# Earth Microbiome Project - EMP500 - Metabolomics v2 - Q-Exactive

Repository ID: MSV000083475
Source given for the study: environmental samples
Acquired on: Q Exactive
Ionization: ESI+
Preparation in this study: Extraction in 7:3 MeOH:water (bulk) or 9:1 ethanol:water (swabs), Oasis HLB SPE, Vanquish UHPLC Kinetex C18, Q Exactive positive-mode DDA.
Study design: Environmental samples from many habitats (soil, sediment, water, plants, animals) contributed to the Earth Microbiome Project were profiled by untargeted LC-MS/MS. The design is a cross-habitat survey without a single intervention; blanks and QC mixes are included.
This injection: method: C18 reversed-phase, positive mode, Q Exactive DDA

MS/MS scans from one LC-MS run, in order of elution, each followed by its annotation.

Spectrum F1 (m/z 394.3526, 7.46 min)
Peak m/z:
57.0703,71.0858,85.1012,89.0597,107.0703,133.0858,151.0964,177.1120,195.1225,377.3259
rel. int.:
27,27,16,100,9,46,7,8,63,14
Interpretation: Assigned ions: 195.1225 C8H19O5+, 71.0858 C5H11+, 57.0703 C4H9+. C21H48NO5+; most likely C21H44O5 as [M+NH4]+. No structure assigned. Class: Organooxygen compounds.
Ranked candidates for C21H44O5 [M+NH4]+: 2-[2-[2-(2-tridecoxyethoxy)ethoxy]ethoxy]ethanol, CCCCCCCCCCCCCOCCOCCOCCOCCO: 0.30; 2-[2-[2-[2-(11-methyldodecoxy)ethoxy]ethoxy]ethoxy]ethanol, CC(C)CCCCCCCCCCOCCOCCOCCOCCO: 0.05; not listed: 0.65

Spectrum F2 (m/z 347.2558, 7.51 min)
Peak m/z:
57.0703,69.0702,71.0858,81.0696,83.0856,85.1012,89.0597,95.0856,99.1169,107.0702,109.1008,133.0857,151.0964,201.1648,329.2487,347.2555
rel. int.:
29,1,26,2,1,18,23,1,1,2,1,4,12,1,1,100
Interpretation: Ion formula C20H36NaO3+; adduct and structure open. This ion alone may not settle the call.

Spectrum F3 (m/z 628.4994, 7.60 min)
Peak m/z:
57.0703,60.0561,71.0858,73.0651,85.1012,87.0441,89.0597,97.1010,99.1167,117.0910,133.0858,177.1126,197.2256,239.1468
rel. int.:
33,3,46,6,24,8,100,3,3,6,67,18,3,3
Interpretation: Fragment formulas: 133.0858 C6H13O3+, 89.0597 C4H9O2+, 71.0858 C5H11+, 57.0703 C4H9+. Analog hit: Polidocanol | CCCCCCCCCCCCOCCOCCOCCOCCOCCOCCOCCOCCOCCO | [M+NH4]+ | delta +28.0313 | +C2H4. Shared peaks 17, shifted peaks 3. Likely C32H66O10, observed as [M+NH4]+. Reads as C2H4 more (chain two carbons longer, or two methyls). The link is tentative.

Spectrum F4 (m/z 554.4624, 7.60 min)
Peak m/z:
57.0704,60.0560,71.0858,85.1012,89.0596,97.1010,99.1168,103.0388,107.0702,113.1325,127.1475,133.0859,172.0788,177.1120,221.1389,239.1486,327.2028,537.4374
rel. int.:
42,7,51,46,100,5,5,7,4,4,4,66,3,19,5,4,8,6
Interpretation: C29H64NO8+; most likely C29H60O8 as [M+NH4]+. No structure assigned.
Ranked candidates for C29H60O8 [M+NH4]+: CCCCCCCCCCCCCCCOCCOCCOCCOCCOCCOCCOCCO: 0.30; not listed: 0.70

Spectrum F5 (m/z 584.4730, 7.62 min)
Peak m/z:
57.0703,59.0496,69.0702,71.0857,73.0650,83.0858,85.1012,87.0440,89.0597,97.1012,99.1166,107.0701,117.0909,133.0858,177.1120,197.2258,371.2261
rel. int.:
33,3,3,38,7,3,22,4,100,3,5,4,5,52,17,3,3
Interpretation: Level 3: related to the [M+NH4]+ ion of Polidocanol, CCCCCCCCCCCCOCCOCCOCCOCCOCCOCCOCCOCCOCCO, with -O (-15.9949 Da). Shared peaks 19, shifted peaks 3. That gives C30H62O9 ([M+NH4]+). Probably one oxygen fewer (a deoxy form); the site is not known. The formula is firmer than the structure.

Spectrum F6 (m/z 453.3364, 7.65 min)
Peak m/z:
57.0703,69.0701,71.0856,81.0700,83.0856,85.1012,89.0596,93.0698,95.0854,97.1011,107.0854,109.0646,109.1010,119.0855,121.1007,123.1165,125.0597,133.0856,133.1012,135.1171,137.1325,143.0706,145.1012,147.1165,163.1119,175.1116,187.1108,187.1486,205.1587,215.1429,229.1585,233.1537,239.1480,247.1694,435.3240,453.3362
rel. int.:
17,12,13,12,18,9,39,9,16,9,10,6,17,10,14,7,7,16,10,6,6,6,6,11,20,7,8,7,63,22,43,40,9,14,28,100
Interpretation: Ion formula C30H45O3+; adduct and structure open.

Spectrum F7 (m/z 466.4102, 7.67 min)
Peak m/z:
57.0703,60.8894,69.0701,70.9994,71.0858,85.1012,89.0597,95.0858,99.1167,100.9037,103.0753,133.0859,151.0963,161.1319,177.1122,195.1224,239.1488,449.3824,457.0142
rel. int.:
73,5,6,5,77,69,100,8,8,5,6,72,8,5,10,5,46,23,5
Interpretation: Assigned ions: 239.1488 C10H23O6+, 85.1012 C6H13+, 71.0858 C5H11+, 57.0703 C4H9+. C25H56NO6+; most likely C25H52O6 as [M+NH4]+. No structure assigned. Class: Organooxygen compounds.
Ranked candidates for C25H52O6 [M+NH4]+: CCCCCCCCCCCCCCCOCCOCCOCCOCCOCCO: 0.30; not listed: 0.70

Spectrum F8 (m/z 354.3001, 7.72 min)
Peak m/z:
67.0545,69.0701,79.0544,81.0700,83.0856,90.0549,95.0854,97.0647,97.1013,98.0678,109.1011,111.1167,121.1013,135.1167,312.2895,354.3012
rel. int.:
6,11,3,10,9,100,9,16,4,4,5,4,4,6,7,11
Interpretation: Main product ions: 97.0647 C6H9O+, 90.0549 C3H8NO2+, 69.0701 C5H9+. C21H40NO3+; most likely C21H39NO3 as [M+H]+. No structure assigned.
